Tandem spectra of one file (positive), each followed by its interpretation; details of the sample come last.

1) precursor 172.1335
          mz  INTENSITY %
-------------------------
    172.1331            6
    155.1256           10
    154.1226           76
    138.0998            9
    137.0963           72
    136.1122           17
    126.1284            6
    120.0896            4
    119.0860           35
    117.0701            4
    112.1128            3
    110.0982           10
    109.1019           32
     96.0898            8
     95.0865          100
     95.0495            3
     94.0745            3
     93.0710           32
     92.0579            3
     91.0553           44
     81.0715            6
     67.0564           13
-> gabapentin, C9H17NO2, [M+H]+, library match (level 2). SMILES NCC1(CC(=O)O)CCCCC1. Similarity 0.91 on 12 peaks. Elutes at 1.1 min.
Annotated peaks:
91.0553 C7H7+ (loss of C2H11NO2)
93.0710 C7H9+ (loss of C2H9NO2)
95.0865 C7H11+ (loss of C2H7NO2)
109.1019 C8H13+ (loss of CH5NO2)
112.1128 C7H14N+ from *C1(CN)CCCCC1
119.0860 C9H11+ (loss of 2 H2O + NH3)
126.1284 C8H16N+ (loss of CH2O2)
136.1122 C9H14N+ (loss of 2 H2O)
137.0963 C9H13O+ (loss of H2O + NH3)
154.1226 C9H16NO+ (loss of H2O)
172.1331 C9H18NO2+ precursor

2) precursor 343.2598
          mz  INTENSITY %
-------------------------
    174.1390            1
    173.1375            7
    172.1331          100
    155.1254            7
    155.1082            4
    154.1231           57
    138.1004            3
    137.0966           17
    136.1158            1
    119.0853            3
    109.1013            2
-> Composition C18H35N2O4+; not identified further. Class: Carboxylic acids and derivatives. Elutes at 1.1 min.
Annotated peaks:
137.0966 C9H13O+
154.1231 C9H16NO+
172.1331 C9H18NO2+

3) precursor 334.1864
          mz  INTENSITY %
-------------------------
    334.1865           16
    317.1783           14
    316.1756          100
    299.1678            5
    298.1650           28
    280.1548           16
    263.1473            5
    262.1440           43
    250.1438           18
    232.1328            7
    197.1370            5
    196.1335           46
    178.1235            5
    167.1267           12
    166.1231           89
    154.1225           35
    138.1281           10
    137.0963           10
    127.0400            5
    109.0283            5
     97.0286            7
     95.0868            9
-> C15H28NO7+; most likely C15H27NO7 as [M+H]+. No structure assigned. Elutes at 1.2 min.
Annotated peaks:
95.0868 C7H11+
97.0286 C5H5O2+
109.0283 C6H5O2+
127.0400 C6H7O3+
137.0963 C9H13O+
138.1281 C9H16N+
154.1225 C9H16NO+
166.1231 C10H16NO+
178.1235 C11H16NO+
196.1335 C11H18NO2+
250.1438 C14H20NO3+ (loss of CH8O4)
262.1440 C15H20NO3+ (loss of H8O4)
280.1548 C15H22NO4+ (loss of 3 H2O)
298.1650 C15H24NO5+ (loss of 2 H2O)
316.1756 C15H26NO6+ (loss of H2O)
334.1865 C15H28NO7+ precursor

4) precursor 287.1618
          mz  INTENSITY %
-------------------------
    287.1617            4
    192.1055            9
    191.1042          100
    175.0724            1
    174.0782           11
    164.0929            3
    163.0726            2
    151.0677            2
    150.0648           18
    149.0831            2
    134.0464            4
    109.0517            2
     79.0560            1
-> C14H18N6O, seen as [M+H]+. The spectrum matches abacavir, Nc1nc(NC2CC2)c2ncn(C3C=CC(CO)C3)c2n1 (MSI level 2). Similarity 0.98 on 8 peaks. Elutes at 2.4 min.
Annotated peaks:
109.0517 C4H5N4+
134.0464 C5H4N5+
149.0831 C7H9N4+
163.0726 C6H7N6+
164.0929 C7H10N5+
174.0782 C8H8N5+
191.1042 C8H11N6+ from *n1cnc2c(NC3CC3)nc(N)nc21
287.1617 C14H19N6O+ precursor

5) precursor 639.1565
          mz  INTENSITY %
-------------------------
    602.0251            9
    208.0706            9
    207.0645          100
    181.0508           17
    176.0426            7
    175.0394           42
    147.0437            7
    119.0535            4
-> Level 4: C28H21F3N8O7 | [M+H]+. Elutes at 3.4 min.
Annotated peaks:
175.0394 C10H7O3+

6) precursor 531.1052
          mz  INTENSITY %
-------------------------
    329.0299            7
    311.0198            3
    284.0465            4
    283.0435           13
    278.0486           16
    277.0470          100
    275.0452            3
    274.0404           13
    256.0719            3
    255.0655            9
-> Composition C30H20NaO8+; not identified further. Elutes at 3.9 min.
Annotated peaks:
255.0655 C15H11O4+
277.0470 C15H10NaO4+
329.0299 C16H9O8+

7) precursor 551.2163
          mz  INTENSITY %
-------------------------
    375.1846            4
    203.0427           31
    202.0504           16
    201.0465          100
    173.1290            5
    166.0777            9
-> C27H36ClN2O8+; most likely C27H35ClN2O8 as [M+H]+. No structure assigned. Elutes at 4.3 min.
Candidates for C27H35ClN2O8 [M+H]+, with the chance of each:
O=C(O)C1OC(OCCOCCN2CCN(C(c3ccccc3)c3ccc(Cl)cc3)CC2)C(O)C(O)C1O (in silico): 0.19
something else: 0.81
Annotated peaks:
173.1290 C8H17N2O2+
201.0465 C13H10Cl+
203.0427 C4H12ClN2O5+

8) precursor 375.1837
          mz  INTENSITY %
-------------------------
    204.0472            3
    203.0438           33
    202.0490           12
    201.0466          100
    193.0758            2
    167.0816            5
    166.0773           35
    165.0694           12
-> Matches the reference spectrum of Hydroxyzine. Formula C21H27ClN2O2, ion [M+H]+, structure OCCOCCN1CCN(C(c2ccccc2)c2ccc(Cl)cc2)CC1. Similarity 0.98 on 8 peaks. Elutes at 4.6 min.
Annotated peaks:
165.0694 C13H9+
166.0773 C13H10+•
193.0758 C13H9N2+
201.0466 C13H10Cl+ from *C(c1ccccc1)c1ccc(Cl)cc1

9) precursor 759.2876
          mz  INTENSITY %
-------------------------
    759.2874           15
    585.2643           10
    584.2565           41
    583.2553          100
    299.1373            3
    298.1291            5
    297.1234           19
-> C39H43N4O12+; most likely C39H42N4O12 as [M+H]+. No structure assigned. Class: Tetrapyrroles and derivatives. Elutes at 4.8 min.
Annotated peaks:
297.1234 C17H17N2O3+
585.2643 C37H35N3O4+•
759.2874 C39H43N4O12+ precursor

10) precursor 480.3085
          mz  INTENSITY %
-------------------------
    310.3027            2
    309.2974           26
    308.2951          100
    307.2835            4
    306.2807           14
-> C23H47NO7P+; most likely C23H46NO7P as [M+H]+. No structure assigned. Elutes at 6.4 min.
Candidates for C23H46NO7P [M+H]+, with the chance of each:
GP-NAE 18:1, CCCCCCCCC=CCCCCCCCC(=O)NCCOP(=O)(O)OCC(O)CO: 0.49
CCCCCCCCC=CCCCCCCCC(=O)C(CN)OP(=O)(O)OCC(O)CO: 0.03
something else: 0.48
Annotated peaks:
306.2807 C20H36NO+
308.2951 C20H38NO+

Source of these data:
Source: Homo sapiens
Instrument: impact
Clinical group: ulcerative colitis
Material: feces
Treatment: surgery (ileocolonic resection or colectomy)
Study: SEED Grants - IBD Fecal
